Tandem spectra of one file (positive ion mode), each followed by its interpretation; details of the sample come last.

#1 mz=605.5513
605.5511 | 9999 "precursor"
95.0856 | 2246 "C7H11+"
109.1015 | 2059 "C8H13+"
83.0859 | 1588 "C6H11+"
81.0703 | 1555 "C6H9+"
57.0702 | 945 "C4H9+"
71.0858 | 934 "C5H11+"
69.0701 | 903 "C5H9+"
97.1014 | 695 "C7H13+"
135.1167 | 552 "C10H15+"
111.1170 | 462 "C8H15+"
556.1561 | 447
85.1011 | 441 "C6H13+"
222.8676 | 422
586.2861 | 403
Tentative composition C39H73O4+. (p = 0.83).

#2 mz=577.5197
577.5178 | 9999 "precursor"
83.0856 | 997 "C6H11+"
109.1012 | 934 "C8H13+"
81.0700 | 933 "C6H9+"
135.1170 | 890 "C10H15+"
265.2547 | 862
57.0703 | 853 "C4H9+"
85.1012 | 784 "C6H13+"
95.0856 | 772 "C7H11+"
420.2822 | 654
97.1013 | 581 "C7H13+"
239.2367 | 550 "C16H31O+"
168.8302 | 539
178.9220 | 530
265.7651 | 522
71.0856 | 513 "C5H11+"
142.0179 | 493
50.9326 | 390
The ion is C37H69O4+. (p = 0.98).

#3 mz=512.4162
133.0860 | 9999 "C6H13O3+"
89.0598 | 7699 "C4H9O2+"
327.2010 | 6757 "C14H31O8+"
177.1127 | 2278 "C8H17O4+"
256.2659 | 779
258.2654 | 517
442.2993 | 504
372.6966 | 477
52.0422 | 363
Likely formula C26H54O8 ([M+NH4]+, ion C26H58NO8+). Likely class: Organooxygen compounds. (p = 0.95).
Ranked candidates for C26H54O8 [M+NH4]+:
  Dodecylheptaglycol, CCCCCCCCCCCCOCCOCCOCCOCCOCCOCCOCCO: 0.30
  CCCCCCCCCCC(C)OCCOCCOCCOCCOCCOCCOCCO (in silico): 0.05
  other: 0.65

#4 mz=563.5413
563.5423 | 9999 "precursor"
57.0702 | 9189 "C4H9+"
69.0701 | 7851 "C5H9+"
71.0858 | 6645 "C5H11+"
97.1014 | 6513 "C7H13+"
83.0854 | 5976 "C6H11+"
85.1011 | 3474 "C6H13+"
57.0339 | 2710 "C3H5O+"
111.1176 | 2286 "C8H15+"
359.2348 | 1904
154.1421 | 1428
57.0527 | 1163
The ion is best explained as C37H71O3+.

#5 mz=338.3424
338.3423 | 9999 "precursor"
321.3160 | 3769 "C22H41O+"
303.3065 | 2710
69.0701 | 1876 "C5H9+"
97.1014 | 1642 "C7H13+"
95.0857 | 1522 "C7H11+"
109.1014 | 1511 "C8H13+"
81.0699 | 1462 "C6H9+"
71.0856 | 1444 "C5H11+"
83.0857 | 1418 "C6H11+"
135.1167 | 1379 "C10H15+"
111.1168 | 1343 "C8H15+"
121.1011 | 845 "C9H13+"
149.1324 | 803 "C11H17+"
114.0914 | 617 "C6H12NO+"
57.0703 | 555 "C4H9+"
85.1011 | 525 "C6H13+"
170.1541 | 521 "C10H20NO+"
125.0962 | 499 "C8H13O+"
156.1394 | 441 "C9H18NO+"
123.1171 | 413 "C9H15+"
125.1335 | 401 "C9H17+"
219.2105 | 390
100.0758 | 384 "C5H10NO+"
137.1325 | 377 "C10H17+"
97.0653 | 371 "C6H9O+"
86.9458 | 356
139.1117 | 330 "C9H15O+"
Likely formula C22H43NO ([M+H]+, ion C22H44NO+). Likely class: Fatty Acyls. (p = 0.97).

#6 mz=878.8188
577.5209 | 9999 "C37H69O4+"
579.5356 | 7836 "C37H71O4+"
605.5487 | 7045 "C39H73O4+"
681.8561 | 1321
265.1594 | 1256 "C19H21O+"
354.7574 | 1256
788.7104 | 1238
135.1166 | 1048 "C10H15+"
95.0852 | 1041 "C7H11+"
[M+NH4]+ of TG 52:1, C55H104O6 (rule-based lipid annotation).

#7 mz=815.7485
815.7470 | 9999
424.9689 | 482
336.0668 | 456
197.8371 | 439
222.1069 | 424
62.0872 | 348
No annotation.

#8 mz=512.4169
133.0862 | 9999 "C6H13O3+"
327.2013 | 8656 "C14H31O8+"
89.0600 | 8578 "C4H9O2+"
177.1125 | 3994 "C8H17O4+"
256.2638 | 1433 "C16H34NO+"
403.1263 | 854
396.7094 | 764
283.2635 | 740
52.0469 | 571
74.0801 | 569
Likely formula C26H54O8 ([M+NH4]+, ion C26H58NO8+). Likely class: Organooxygen compounds. (p = 0.95).
Ranked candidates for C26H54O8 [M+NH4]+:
  Dodecylheptaglycol, CCCCCCCCCCCCOCCOCCOCCOCCOCCOCCOCCO: 0.30
  CCCCCCCCCCC(C)OCCOCCOCCOCCOCCOCCOCCO (in silico): 0.05
  other: 0.65

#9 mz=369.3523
369.3519 | 9999 "precursor"
161.1328 | 2722 "C12H17+"
135.1168 | 2001 "C10H15+"
128.1436 | 1559
147.1170 | 1326 "C11H15+"
109.1014 | 1189 "C8H13+"
175.1489 | 1141 "C13H19+"
215.1801 | 1094 "C16H23+"
203.1799 | 964 "C15H23+"
213.1960 | 939
149.1326 | 544 "C11H17+"
95.0857 | 543 "C7H11+"
189.1641 | 536 "C14H21+"
83.0858 | 528 "C6H11+"
123.1171 | 515 "C9H15+"
81.0700 | 512 "C6H9+"
233.2275 | 511 "C17H29+"
287.2733 | 485 "C21H35+"
196.1697 | 456
121.1013 | 424 "C9H13+"
71.0859 | 420 "C5H11+"
243.2119 | 378 "C18H27+"
229.1954 | 337 "C17H25+"
259.2423 | 334 "C19H31+"
125.1325 | 326 "C9H17+"
111.1167 | 322 "C8H15+"
137.1325 | 303 "C10H17+"
257.2266 | 299 "C19H29+"
The ion is C27H45+. May be an in-source fragment. (p = 1.00).

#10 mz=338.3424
338.3426 | 9999 "precursor"
321.3165 | 3320 "C22H41O+"
97.1014 | 2326 "C7H13+"
303.3048 | 2307 "C22H39+"
83.0856 | 2160 "C6H11+"
95.0857 | 1738 "C7H11+"
109.1014 | 1683 "C8H13+"
111.1170 | 1649 "C8H15+"
128.1073 | 1573 "C7H14NO+"
81.0700 | 1509 "C6H9+"
69.0701 | 1507 "C5H9+"
135.1170 | 1462 "C10H15+"
114.0913 | 785 "C6H12NO+"
121.1011 | 776 "C9H13+"
85.1012 | 696 "C6H13+"
149.1329 | 685 "C11H17+"
123.1169 | 618 "C9H15+"
100.0760 | 596 "C5H10NO+"
139.1117 | 570 "C9H15O+"
111.0811 | 522 "C7H11O+"
57.0702 | 519 "C4H9+"
71.0857 | 490 "C5H11+"
177.1639 | 482 "C13H21+"
125.1327 | 468 "C9H17+"
212.2029 | 434
89.9590 | 402
240.2326 | 368 "C15H30NO+"
137.1319 | 365 "C10H17+"
Lipid FA 22:1 amide (C22H43NO, [M+H]+), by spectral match. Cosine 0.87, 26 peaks.

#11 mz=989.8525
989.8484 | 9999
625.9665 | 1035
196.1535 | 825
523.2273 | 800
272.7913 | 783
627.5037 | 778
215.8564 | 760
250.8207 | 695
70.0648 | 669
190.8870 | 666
No confident match or formula.

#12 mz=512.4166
133.0862 | 9999 "C6H13O3+"
327.2011 | 9125 "C14H31O8+"
89.0598 | 7109 "C4H9O2+"
177.1127 | 3620 "C8H17O4+"
283.2635 | 1139
256.2643 | 875 "C16H34NO+"
325.3511 | 710
283.1773 | 687
295.1281 | 613
59.9125 | 556
463.8465 | 530
Likely formula C26H54O8 ([M+NH4]+, ion C26H58NO8+). Likely class: Organooxygen compounds. (p = 0.94).
Ranked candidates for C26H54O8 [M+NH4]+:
  Dodecylheptaglycol, CCCCCCCCCCCCOCCOCCOCCOCCOCCOCCOCCO: 0.30
  CCCCCCCCCCC(C)OCCOCCOCCOCCOCCOCCOCCO (in silico): 0.05
  other: 0.65

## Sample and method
Sample origin: Homo sapiens
Acquired on: Thermo Q Exactive Orbitrap
Study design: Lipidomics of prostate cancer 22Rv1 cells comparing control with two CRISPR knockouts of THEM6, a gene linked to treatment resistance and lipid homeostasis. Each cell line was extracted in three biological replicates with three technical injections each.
Material: prostate cancer cells
Strain: 22Rv1
Extract: butanol-methanol 1:1
Genotype: THEM6 knockout 2 (CRISPR)
Run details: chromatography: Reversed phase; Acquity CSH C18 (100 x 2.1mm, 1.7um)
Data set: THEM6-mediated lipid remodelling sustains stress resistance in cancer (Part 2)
